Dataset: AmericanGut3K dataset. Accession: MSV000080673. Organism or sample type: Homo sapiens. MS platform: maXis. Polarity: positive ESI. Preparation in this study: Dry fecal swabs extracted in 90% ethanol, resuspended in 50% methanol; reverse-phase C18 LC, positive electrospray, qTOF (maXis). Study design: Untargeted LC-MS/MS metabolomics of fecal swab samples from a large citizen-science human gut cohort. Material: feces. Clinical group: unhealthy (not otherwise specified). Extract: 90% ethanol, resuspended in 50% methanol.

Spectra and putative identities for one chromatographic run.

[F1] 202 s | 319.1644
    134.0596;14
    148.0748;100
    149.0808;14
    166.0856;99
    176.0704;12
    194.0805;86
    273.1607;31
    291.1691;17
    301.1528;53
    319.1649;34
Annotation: Composition C17H23N2O4+; not identified further. (p = 1.00).
Peaks:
  319.1649 C17H23N2O4+ (precursor)
  301.1528 C17H21N2O3+ (loss of H2O)
  291.1691 C16H23N2O3+ (loss of CO)
  194.0805 C10H12NO3+ (loss of C7H11NO)
  176.0704 C10H10NO2+ (loss of C7H13NO2)
  166.0856 C9H12NO2+ (loss of C8H11NO2)
  148.0748 C9H10NO+ (loss of C8H13NO3)
  134.0596 C8H8NO+ (loss of C9H15NO3)

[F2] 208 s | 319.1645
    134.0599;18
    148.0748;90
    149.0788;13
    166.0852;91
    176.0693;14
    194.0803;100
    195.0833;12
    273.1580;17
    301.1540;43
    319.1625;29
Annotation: Ion C17H23N2O4+, likely [M+H]+ of C17H22N2O4; structure open. (p = 0.96).
Peaks:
  319.1625 C17H23N2O4+ (precursor)
  301.1540 C17H21N2O3+ (loss of H2O)
  273.1580 C16H21N2O2+ (loss of CH2O2)
  194.0803 C10H12NO3+ (loss of C7H11NO)
  176.0693 C10H10NO2+ (loss of C7H13NO2)
  166.0852 C9H12NO2+ (loss of C8H11NO2)
  148.0748 C9H10NO+ (loss of C8H13NO3)
  134.0599 C8H8NO+ (loss of C9H15NO3)

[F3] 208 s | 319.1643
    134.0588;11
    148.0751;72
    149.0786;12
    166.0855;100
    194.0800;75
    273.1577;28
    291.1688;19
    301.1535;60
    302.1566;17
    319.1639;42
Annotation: Ion C17H23N2O4+, likely [M+H]+ of C17H22N2O4; structure open. (p = 0.96).
Peaks:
  319.1639 C17H23N2O4+ (precursor)
  301.1535 C17H21N2O3+ (loss of H2O)
  291.1688 C16H23N2O3+ (loss of CO)
  273.1577 C16H21N2O2+ (loss of CH2O2)
  194.0800 C10H12NO3+ (loss of C7H11NO)
  166.0855 C9H12NO2+ (loss of C8H11NO2)
  148.0751 C9H10NO+ (loss of C8H13NO3)
  134.0588 C8H8NO+ (loss of C9H15NO3)

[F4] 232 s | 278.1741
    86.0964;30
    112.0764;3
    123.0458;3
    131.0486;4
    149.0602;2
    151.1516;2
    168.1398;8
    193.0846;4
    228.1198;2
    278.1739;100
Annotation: Ion C16H24NO3+, likely [M+H]+ of C16H23NO3; structure open. (p = 0.90).
Candidates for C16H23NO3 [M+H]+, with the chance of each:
  O=C(CCCCc1ccc(O)c(O)c1)N1CCCCC1 0.19
  none of these 0.81
Peaks:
  278.1739 C16H24NO3+ (precursor)
  193.0846 C11H13O3+ (loss of C5H11N)
  131.0486 C9H7O+ (loss of C7H17NO2)
  112.0764 C6H10NO+ (loss of C10H14O2)
  86.0964 C5H12N+ (loss of C11H12O3)

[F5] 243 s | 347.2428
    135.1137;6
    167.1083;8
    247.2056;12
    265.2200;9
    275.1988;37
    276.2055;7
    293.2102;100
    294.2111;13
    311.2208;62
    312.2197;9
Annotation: Ion C18H35O6+, likely [M+H]+ of C18H34O6; structure open. Likely class: Fatty Acyls. (p = 0.96).
Candidates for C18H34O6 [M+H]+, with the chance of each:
  Phloionic acid, O=C(O)CCCCCCCC(O)C(O)CCCCCCCC(=O)O 0.46
  13-(2,3-dihydroxycyclopentyl)-6,7-dihydroxytridecanoic acid, O=C(O)CCCCC(O)C(O)CCCCCCC1CCC(O)C1O 0.03
  none of these 0.51
Peaks:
  311.2208 C18H31O4+ (loss of 2 H2O)
  293.2102 C18H29O3+ (loss of 3 H2O)
  275.1988 C18H27O2+ (loss of H8O4)
  247.2056 C17H27O+ (loss of CH8O5)

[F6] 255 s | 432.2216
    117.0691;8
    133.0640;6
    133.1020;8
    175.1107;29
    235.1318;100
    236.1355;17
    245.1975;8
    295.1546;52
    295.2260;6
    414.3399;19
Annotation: Composition C20H34NO9+; not identified further. Likely class: Carboxylic acids and derivatives. (p = 1.00).
Peaks:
  295.2260 C18H31O3+ (loss of C2H3NO6)
  235.1318 C14H19O3+ (loss of C6H15NO6)
  175.1107 C12H15O+
  133.0640 C9H9O+
  117.0691 C9H9+

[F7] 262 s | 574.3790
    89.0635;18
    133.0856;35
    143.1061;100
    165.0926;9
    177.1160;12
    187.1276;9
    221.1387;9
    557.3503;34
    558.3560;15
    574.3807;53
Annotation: Composition C26H56NO12+; not identified further. (p = 0.93).
Peaks:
  574.3807 C26H56NO12+ (precursor)
  557.3503 C26H53O12+ (loss of NH3)
  221.1387 C10H21O5+
  143.1061 C8H15O2+
  133.0856 C6H13O3+

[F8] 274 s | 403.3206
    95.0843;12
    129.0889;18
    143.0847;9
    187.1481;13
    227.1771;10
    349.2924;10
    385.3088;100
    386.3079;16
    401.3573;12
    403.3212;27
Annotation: Composition C26H43O3+; not identified further. Likely class: Steroids and steroid derivatives. (p = 0.99).
Peaks:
  403.3212 C26H43O3+ (precursor)
  385.3088 C26H41O2+ (loss of H2O)
  227.1771 C17H23+ (loss of C9H20O3)
  187.1481 C14H19+
  143.0847 C11H11+
  95.0843 C7H11+

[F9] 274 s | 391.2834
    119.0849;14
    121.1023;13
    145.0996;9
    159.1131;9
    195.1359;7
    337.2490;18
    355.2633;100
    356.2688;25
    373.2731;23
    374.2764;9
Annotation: Composition C24H39O4+; not identified further. Likely class: Steroids and steroid derivatives. (p = 1.00).
Peaks:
  373.2731 C24H37O3+ (loss of H2O)
  355.2633 C24H35O2+ (loss of 2 H2O)
  337.2490 C24H33O+ (loss of 3 H2O)
  195.1359 C12H19O2+ (loss of C12H20O2)
  145.0996 C11H13+
  119.0849 C9H11+

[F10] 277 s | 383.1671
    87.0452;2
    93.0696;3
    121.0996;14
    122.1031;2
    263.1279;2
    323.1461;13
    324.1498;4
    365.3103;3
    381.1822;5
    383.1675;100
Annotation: Ion C17H28NaO8+, likely [M+Na]+ of C17H28O8; structure open. Likely class: Carboxylic acids and derivatives. (p = 0.94).
Candidates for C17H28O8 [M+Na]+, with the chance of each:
  4,6,8-triacetyloxynonan-2-yl acetate, CC(=O)OC(C)CC(CC(CC(C)OC(C)=O)OC(C)=O)OC(C)=O 0.30
  [5-acetyloxy-3,3-bis(2-acetyloxyethyl)pentyl] acetate, CC(=O)OCCC(CCOC(C)=O)(CCOC(C)=O)CCOC(C)=O 0.20
  [(2R,3R,4R,5S)-3,4,5-triacetyloxynonan-2-yl] acetate, CCCCC(OC(C)=O)C(OC(C)=O)C(OC(C)=O)C(C)OC(C)=O 0.07
  [(2S,3S,4R)-2,3,4-triacetyloxynonyl] acetate, CCCCCC(OC(C)=O)C(OC(C)=O)C(COC(C)=O)OC(C)=O 0.04
  none of these 0.39
Peaks:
  383.1675 C17H28NaO8+ (precursor)
  323.1461 C15H24NaO6+ (loss of C2H4O2)
  263.1279 C15H19O4+ (loss of C2H9NaO4)
  121.0996 C9H13+
  93.0696 C7H9+

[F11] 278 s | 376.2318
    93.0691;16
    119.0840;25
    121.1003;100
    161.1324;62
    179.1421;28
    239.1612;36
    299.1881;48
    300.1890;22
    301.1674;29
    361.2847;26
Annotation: Ion C18H34NO7+, likely [M+NH4]+ of C18H30O7; structure open. (p = 0.94).
Peaks:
  239.1612 C14H23O3+ (loss of C4H11NO4)
  179.1421 C12H19O+ (loss of C6H15NO6)
  161.1324 C12H17+
  121.1003 C9H13+
  119.0840 C9H11+
  93.0691 C7H9+

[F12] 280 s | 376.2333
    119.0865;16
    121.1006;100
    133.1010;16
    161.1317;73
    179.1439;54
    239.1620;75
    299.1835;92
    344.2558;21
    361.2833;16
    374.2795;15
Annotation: Ion C18H34NO7+, likely [M+NH4]+ of C18H30O7; structure open. (p = 0.94).
Peaks:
  299.1835 C16H27O5+ (loss of C2H7NO2)
  239.1620 C14H23O3+ (loss of C4H11NO4)
  161.1317 C12H17+
  133.1010 C10H13+
  121.1006 C9H13+

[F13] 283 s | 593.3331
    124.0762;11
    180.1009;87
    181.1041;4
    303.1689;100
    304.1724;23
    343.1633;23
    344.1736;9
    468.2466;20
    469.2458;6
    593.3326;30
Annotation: Ion C33H45N4O6+, likely [M+H]+ of C33H44N4O6; structure open. Likely class: Tetrapyrroles and derivatives. (p = 0.97).
Candidates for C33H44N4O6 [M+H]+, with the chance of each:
  Urobilinogen, CCC1=C(C)C(Cc2[nH]c(Cc3[nH]c(CC4NC(=O)C(C)=C4CC)c(C)c3CCC(=O)O)c(CCC(=O)O)c2C)NC1=O 0.47
  CCC1=C(C)C(Cc2[nH]c(Cc3[nH]c(CC4NC(=O)C(CC)=C4C)c(C)c3CCC(=O)O)c(CCC(=O)O)c2C)NC1=O 0.14
  none of these 0.39
Peaks:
  593.3326 C33H45N4O6+ (precursor)
  468.2466 C26H34N3O5+ (loss of C7H11NO)
  344.1736 C22H22N3O+
  343.1633 C19H23N2O4+
  303.1689 C17H23N2O3+
  180.1009 C10H14NO2+
  124.0762 C7H10NO+

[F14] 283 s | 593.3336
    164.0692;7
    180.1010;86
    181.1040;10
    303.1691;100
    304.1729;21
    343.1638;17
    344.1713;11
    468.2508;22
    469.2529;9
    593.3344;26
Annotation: Ion C33H45N4O6+, likely [M+H]+ of C33H44N4O6; structure open. Likely class: Tetrapyrroles and derivatives. (p = 0.99).
Candidates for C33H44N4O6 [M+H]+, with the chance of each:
  Urobilinogen, CCC1=C(C)C(Cc2[nH]c(Cc3[nH]c(CC4NC(=O)C(C)=C4CC)c(C)c3CCC(=O)O)c(CCC(=O)O)c2C)NC1=O 0.47
  CCC1=C(C)C(Cc2[nH]c(Cc3[nH]c(CC4NC(=O)C(CC)=C4C)c(C)c3CCC(=O)O)c(CCC(=O)O)c2C)NC1=O 0.14
  none of these 0.39
Peaks:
  593.3344 C33H45N4O6+ (precursor)
  468.2508 C31H34NO3+ (loss of C2H11N3O3)
  344.1713 C19H24N2O4+•
  343.1638 C19H23N2O4+
  303.1691 C17H23N2O3+
  180.1010 C10H14NO2+
  164.0692 C9H10NO2+

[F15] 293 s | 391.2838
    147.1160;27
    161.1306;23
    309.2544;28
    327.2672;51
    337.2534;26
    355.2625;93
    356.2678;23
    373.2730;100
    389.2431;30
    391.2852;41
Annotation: C24H38O4, [M+H]+: 12-Ketolithocholic acid or an isomer (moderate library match). CC(CCC(=O)O)C1CCC2C3CCC4CC(O)CCC4(C)C3CC(=O)C12C. (Steroids and steroid derivatives).
Peaks:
  391.2852 C24H39O4+ (precursor)
  373.2730 C24H37O3+ (loss of H2O)
  355.2625 C24H35O2+ (loss of 2 H2O)
  337.2534 C24H33O+ (loss of 3 H2O)
  327.2672 C23H35O+ (loss of CH2O2 + H2O)
  309.2544 C23H33+ (loss of CH6O4)
  161.1306 C12H17+
  147.1160 C11H15+

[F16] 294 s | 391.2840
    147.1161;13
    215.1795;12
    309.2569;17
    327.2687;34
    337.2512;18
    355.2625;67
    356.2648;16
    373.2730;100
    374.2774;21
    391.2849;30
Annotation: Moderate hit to 12-Ketolithocholic acid, C1CC2C3CCC4CC(O)CCC4(C)C3CC(=O)C2(C)C1C(C)CCC(=O)O; C24H38O4 as [M+H]+. The formula is firmer than the structure. Compound class: Lipids and lipid-like molecules > Steroids and steroid derivatives.
Peaks:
  391.2849 C24H39O4+ (precursor)
  373.2730 C24H37O3+ (loss of H2O)
  355.2625 C24H35O2+ (loss of 2 H2O)
  337.2512 C24H33O+ (loss of 3 H2O)
  327.2687 C23H35O+ (loss of CH2O2 + H2O)
  309.2569 C23H33+ (loss of CH6O4)
  215.1795 C16H23+ (loss of C8H16O4)
  147.1161 C11H15+

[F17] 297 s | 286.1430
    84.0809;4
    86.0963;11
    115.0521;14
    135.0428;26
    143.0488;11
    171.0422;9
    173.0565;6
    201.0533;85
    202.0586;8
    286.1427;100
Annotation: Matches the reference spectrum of Piperine. Formula C17H19NO3, ion [M+H]+, structure O=C(C=CC=Cc1ccc2c(c1)OCO2)N1CCCCC1. Compound class: Alkaloids and derivatives.
Peaks:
  286.1427 C17H20NO3+ (precursor)
  201.0533 C12H9O3+ from *C(=O)C=CC=Cc1ccc2c(c1)OCO2
  171.0422 C11H7O2+ (loss of C6H13NO)
  143.0488 C10H7O+ (loss of C7H13NO2)
  135.0428 C8H7O2+ (loss of C9H13NO)
  86.0963 C5H12N+ from *N1CCCCC1
  84.0809 C5H10N+ tetrahydropyridinium (piperidine type)

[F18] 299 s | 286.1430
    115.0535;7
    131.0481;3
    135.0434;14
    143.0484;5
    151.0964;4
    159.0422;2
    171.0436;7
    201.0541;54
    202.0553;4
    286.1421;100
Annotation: [M+H]+ of Piperine (C17H19NO3); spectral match. O=C(C=CC=Cc1ccc2c(c1)OCO2)N1CCCCC1. Belongs to Alkaloids and derivatives.
Peaks:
  286.1421 C17H20NO3+ (precursor)
  201.0541 C12H9O3+ from *C(=O)C=CC=Cc1ccc2c(c1)OCO2
  171.0436 C11H7O2+ (loss of C6H13NO)
  159.0422 C10H7O2+ (loss of C7H13NO)
  143.0484 C10H7O+ (loss of C7H13NO2)
  135.0434 C8H7O2+ (loss of C9H13NO)
  115.0535 C9H7+ (loss of C8H13NO3)

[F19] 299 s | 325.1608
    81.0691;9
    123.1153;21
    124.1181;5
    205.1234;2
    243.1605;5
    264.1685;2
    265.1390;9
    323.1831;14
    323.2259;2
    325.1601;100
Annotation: Ion C15H26NaO6+, likely [M+Na]+ of C15H26O6; structure open. (p = 0.95).
Candidates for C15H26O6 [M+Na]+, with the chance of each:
  2,2-bis(acetyloxymethyl)heptyl acetate, CCCCCC(COC(C)=O)(COC(C)=O)COC(C)=O 0.08
  (3,6-diacetyloxy-2,4-dimethylheptyl) acetate, CC(=O)OCC(C)C(OC(C)=O)C(C)CC(C)OC(C)=O 0.08
  none of these 0.84
Peaks:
  325.1601 C15H26NaO6+ (precursor)
  265.1390 C13H22NaO4+ (loss of C2H4O2)
  123.1153 C9H15+
  81.0691 C6H9+

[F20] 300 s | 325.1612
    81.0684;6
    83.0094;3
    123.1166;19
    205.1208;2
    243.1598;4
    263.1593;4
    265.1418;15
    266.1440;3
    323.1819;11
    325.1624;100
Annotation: Ion C15H26NaO6+, likely [M+Na]+ of C15H26O6; structure open. (p = 0.98).
Candidates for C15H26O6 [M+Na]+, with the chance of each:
  2,2-bis(acetyloxymethyl)heptyl acetate, CCCCCC(COC(C)=O)(COC(C)=O)COC(C)=O 0.08
  (3,6-diacetyloxy-2,4-dimethylheptyl) acetate, CC(=O)OCC(C)C(OC(C)=O)C(C)CC(C)OC(C)=O 0.08
  none of these 0.84
Peaks:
  325.1624 C15H26NaO6+ (precursor)
  265.1418 C15H21O4+ (loss of H5NaO2)
  263.1593 C14H24NaO3+ (loss of CH2O3)
  243.1598 C13H23O4+ (loss of C2H3NaO2)
  205.1208 C13H17O2+ (loss of C2H9NaO4)
  123.1166 C9H15+
  83.0094 C2H4NaO2+
  81.0684 C6H9+

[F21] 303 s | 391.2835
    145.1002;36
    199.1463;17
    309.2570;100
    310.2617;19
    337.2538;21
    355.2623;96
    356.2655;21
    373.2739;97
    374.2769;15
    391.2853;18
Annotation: Neutral formula C24H38O4 ([M+H]+); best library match 12-Ketolithocholic acid, SMILES C12CCC(C(C)CCC(=O)O)C1(C)C(=O)CC1C2CCC2CC(O)CCC21C. (Lipids and lipid-like molecules > Steroids and steroid derivatives).
Peaks:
  391.2853 C24H39O4+ (precursor)
  373.2739 C24H37O3+ (loss of H2O)
  355.2623 C24H35O2+ (loss of 2 H2O)
  309.2570 C23H33+ (loss of CH6O4)
  199.1463 C15H19+ (loss of C9H20O4)
  145.1002 C11H13+

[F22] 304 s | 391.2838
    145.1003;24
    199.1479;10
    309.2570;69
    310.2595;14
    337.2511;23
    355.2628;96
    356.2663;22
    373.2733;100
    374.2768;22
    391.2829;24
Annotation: [M+H]+ of 12-Ketolithocholic acid (C24H38O4); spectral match. CC(CCC(=O)O)C1CCC2C3CCC4CC(O)CCC4(C)C3CC(=O)C12C. (Lipids and lipid-like molecules > Steroids and steroid derivatives).
Peaks:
  391.2829 C24H39O4+ (precursor)
  373.2733 C24H37O3+ (loss of H2O)
  355.2628 C24H35O2+ (loss of 2 H2O)
  337.2511 C24H33O+ (loss of 3 H2O)
  309.2570 C23H33+ (loss of CH6O4)
  199.1479 C15H19+ (loss of C9H20O4)
  145.1003 C11H13+

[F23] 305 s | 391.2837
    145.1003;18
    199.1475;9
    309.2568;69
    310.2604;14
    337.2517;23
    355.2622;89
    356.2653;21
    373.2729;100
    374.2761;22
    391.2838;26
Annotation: [M+H]+ of 12-Ketolithocholic acid (C24H38O4); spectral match. CC(CCC(=O)O)C1CCC2C3CCC4CC(O)CCC4(C)C3CC(=O)C12C. Compound class: Lipids and lipid-like molecules > Steroids and steroid derivatives.
Peaks:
  391.2838 C24H39O4+ (precursor)
  373.2729 C24H37O3+ (loss of H2O)
  355.2622 C24H35O2+ (loss of 2 H2O)
  337.2517 C24H33O+ (loss of 3 H2O)
  309.2568 C23H33+ (loss of CH6O4)
  199.1475 C15H19+ (loss of C9H20O4)
  145.1003 C11H13+

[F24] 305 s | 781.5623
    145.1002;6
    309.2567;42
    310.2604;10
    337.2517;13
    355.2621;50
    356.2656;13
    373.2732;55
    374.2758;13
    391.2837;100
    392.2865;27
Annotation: Composition C48H77O8+; not identified further. Likely class: Steroids and steroid derivatives. (p = 1.00).
Peaks:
  391.2837 C24H39O4+
  373.2732 C24H37O3+
  355.2621 C24H35O2+
  337.2517 C24H33O+
  309.2567 C23H33+
  145.1002 C11H13+

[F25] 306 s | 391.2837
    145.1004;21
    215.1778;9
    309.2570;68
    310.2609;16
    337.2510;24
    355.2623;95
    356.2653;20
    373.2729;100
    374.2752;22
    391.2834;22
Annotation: [M+H]+, C24H38O4, CC(CCC(=O)O)C1CCC2C3CCC4CC(O)CCC4(C)C3CC(=O)C12C, 12-Ketolithocholic acid [level 2] Isomers are not excluded. Belongs to Lipids and lipid-like molecules > Steroids and steroid derivatives.
Peaks:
  391.2834 C24H39O4+ (precursor)
  373.2729 C24H37O3+ (loss of H2O)
  355.2623 C24H35O2+ (loss of 2 H2O)
  337.2510 C24H33O+ (loss of 3 H2O)
  309.2570 C23H33+ (loss of CH6O4)
  215.1778 C16H23+ (loss of C8H16O4)
  145.1004 C11H13+

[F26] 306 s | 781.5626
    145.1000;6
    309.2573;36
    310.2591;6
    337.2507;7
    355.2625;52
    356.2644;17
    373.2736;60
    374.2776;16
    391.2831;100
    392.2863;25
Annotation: Composition C48H77O8+; not identified further. Likely class: Steroids and steroid derivatives. (p = 1.00).
Peaks:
  391.2831 C24H39O4+
  373.2736 C24H37O3+
  355.2625 C24H35O2+
  337.2507 C24H33O+
  309.2573 C23H33+
  145.1000 C11H13+

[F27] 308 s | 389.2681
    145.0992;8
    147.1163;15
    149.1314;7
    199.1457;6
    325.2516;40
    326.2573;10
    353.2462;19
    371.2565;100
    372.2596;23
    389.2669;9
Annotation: Composition C24H37O4+; not identified further. Likely class: Steroids and steroid derivatives. (p = 1.00).
Peaks:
  389.2669 C24H37O4+ (precursor)
  371.2565 C24H35O3+ (loss of H2O)
  353.2462 C24H33O2+ (loss of 2 H2O)
  325.2516 C23H33O+ (loss of CH2O2 + H2O)
  199.1457 C15H19+ (loss of C9H18O4)
  149.1314 C11H17+
  147.1163 C11H15+
  145.0992 C11H13+

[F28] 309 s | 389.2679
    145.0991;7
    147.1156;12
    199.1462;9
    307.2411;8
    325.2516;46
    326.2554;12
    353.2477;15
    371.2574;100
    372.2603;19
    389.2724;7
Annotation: Composition C24H37O4+; not identified further. Likely class: Steroids and steroid derivatives. (p = 1.00).
Peaks:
  371.2574 C24H35O3+ (loss of H2O)
  353.2477 C24H33O2+ (loss of 2 H2O)
  325.2516 C23H33O+ (loss of CH2O2 + H2O)
  307.2411 C23H31+ (loss of CH6O4)
  199.1462 C15H19+ (loss of C9H18O4)
  147.1156 C11H15+

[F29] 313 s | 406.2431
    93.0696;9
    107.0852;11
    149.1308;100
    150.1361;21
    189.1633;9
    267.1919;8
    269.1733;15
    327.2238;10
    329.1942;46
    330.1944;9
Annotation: Ion C19H36NO8+, likely [M+NH4]+ of C19H32O8; structure open. Likely class: Carboxylic acids and derivatives. (p = 0.95).
Peaks:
  329.1942 C17H29O6+ (loss of C2H7NO2)
  269.1733 C15H25O4+ (loss of C4H11NO4)
  189.1633 C14H21+
  149.1308 C11H17+
  107.0852 C8H11+
  93.0696 C7H9+

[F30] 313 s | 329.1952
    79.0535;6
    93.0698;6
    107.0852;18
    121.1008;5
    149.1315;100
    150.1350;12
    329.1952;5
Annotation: Ion C17H29O6+, likely [M+H]+ of C17H28O6; structure open. Likely class: Carboxylic acids and derivatives. (p = 0.90).
Peaks:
  329.1952 C17H29O6+ (precursor)
  149.1315 C11H17+ (loss of C6H12O6)
  121.1008 C9H13+
  107.0852 C8H11+
  93.0698 C7H9+
  79.0535 C6H7+

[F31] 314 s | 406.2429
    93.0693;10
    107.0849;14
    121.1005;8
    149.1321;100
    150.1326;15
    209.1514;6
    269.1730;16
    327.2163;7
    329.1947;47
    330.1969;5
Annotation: Ion C19H36NO8+, likely [M+NH4]+ of C19H32O8; structure open. Likely class: Carboxylic acids and derivatives. (p = 0.97).
Peaks:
  329.1947 C17H29O6+ (loss of C2H7NO2)
  327.2163 C18H31O5+ (loss of CH5NO3)
  269.1730 C15H25O4+ (loss of C4H11NO4)
  209.1514 C13H21O2+ (loss of C6H15NO6)
  149.1321 C11H17+
  121.1005 C9H13+
  107.0849 C8H11+
  93.0693 C7H9+

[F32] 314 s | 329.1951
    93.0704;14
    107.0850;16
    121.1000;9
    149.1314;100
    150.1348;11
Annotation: Ion C17H29O6+, likely [M+H]+ of C17H28O6; structure open. Likely class: Carboxylic acids and derivatives. (p = 0.90).
Peaks:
  149.1314 C11H17+ (loss of C6H12O6)
  121.1000 C9H13+
  107.0850 C8H11+
  93.0704 C7H9+

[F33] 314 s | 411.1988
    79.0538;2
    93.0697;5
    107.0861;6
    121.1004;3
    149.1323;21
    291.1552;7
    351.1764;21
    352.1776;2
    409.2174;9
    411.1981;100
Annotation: Ion C19H32NaO8+, likely [M+Na]+ of C19H32O8; structure open. Likely class: Carboxylic acids and derivatives. (p = 0.97).
Peaks:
  411.1981 C19H32NaO8+ (precursor)
  351.1764 C17H28NaO6+ (loss of C2H4O2)
  291.1552 C15H24NaO4+ (loss of C4H8O4)
  149.1323 C11H17+
  121.1004 C9H13+
  107.0861 C8H11+
  93.0697 C7H9+
  79.0538 C6H7+

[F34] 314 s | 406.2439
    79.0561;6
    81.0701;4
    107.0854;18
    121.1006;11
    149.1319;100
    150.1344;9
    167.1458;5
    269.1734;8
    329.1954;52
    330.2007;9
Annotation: Ion C19H36NO8+, likely [M+NH4]+ of C19H32O8; structure open. Likely class: Carboxylic acids and derivatives. (p = 0.97).
Peaks:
  329.1954 C17H29O6+ (loss of C2H7NO2)
  269.1734 C15H25O4+ (loss of C4H11NO4)
  149.1319 C11H17+
  121.1006 C9H13+
  107.0854 C8H11+
  81.0701 C6H9+

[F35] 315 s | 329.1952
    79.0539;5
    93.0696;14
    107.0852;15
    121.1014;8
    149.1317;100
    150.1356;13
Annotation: Ion C17H29O6+, likely [M+H]+ of C17H28O6; structure open. Likely class: Carboxylic acids and derivatives. (p = 0.90).
Peaks:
  149.1317 C11H17+ (loss of C6H12O6)
  121.1014 C9H13+
  107.0852 C8H11+
  93.0696 C7H9+
  79.0539 C6H7+

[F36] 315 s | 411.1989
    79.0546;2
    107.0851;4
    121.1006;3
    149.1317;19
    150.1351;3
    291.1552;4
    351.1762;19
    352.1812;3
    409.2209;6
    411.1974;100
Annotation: Ion C19H32NaO8+, likely [M+Na]+ of C19H32O8; structure open. Likely class: Carboxylic acids and derivatives. (p = 0.96).
Peaks:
  411.1974 C19H32NaO8+ (precursor)
  351.1762 C17H28NaO6+ (loss of C2H4O2)
  291.1552 C15H24NaO4+ (loss of C4H8O4)
  149.1317 C11H17+
  121.1006 C9H13+
  107.0851 C8H11+
  79.0546 C6H7+

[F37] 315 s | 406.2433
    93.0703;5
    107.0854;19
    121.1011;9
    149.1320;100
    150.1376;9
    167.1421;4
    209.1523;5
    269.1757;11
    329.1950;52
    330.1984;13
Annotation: Ion C19H36NO8+, likely [M+NH4]+ of C19H32O8; structure open. Likely class: Carboxylic acids and derivatives. (p = 0.96).
Peaks:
  329.1950 C17H29O6+ (loss of C2H7NO2)
  269.1757 C18H23NO+•
  209.1523 C13H21O2+ (loss of C6H15NO6)
  167.1421 C11H19O+
  149.1320 C11H17+
  121.1011 C9H13+
  107.0854 C8H11+
  93.0703 C7H9+

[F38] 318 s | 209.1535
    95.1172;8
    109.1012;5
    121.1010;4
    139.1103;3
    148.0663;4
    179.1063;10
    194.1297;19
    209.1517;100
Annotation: Composition C13H21O2+; not identified further. (p = 0.95).
Candidates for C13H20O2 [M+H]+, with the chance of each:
  2,6-ditert-butylpyran-4-one, CC(C)(C)c1cc(=O)cc(C(C)(C)C)o1 0.09
  3,4,5,6-tetraethylpyran-2-one, CCc1oc(=O)c(CC)c(CC)c1CC 0.04
  none of these 0.87
Peaks:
  209.1517 C13H21O2+ (precursor)
  194.1297 C12H18O2+•
  179.1063 C11H15O2+ (loss of C2H6)
  139.1103 C9H15O+ (loss of C4H6O)
  121.1010 C9H13+ (loss of C4H8O2)
  109.1012 C8H13+ (loss of C5H8O2)
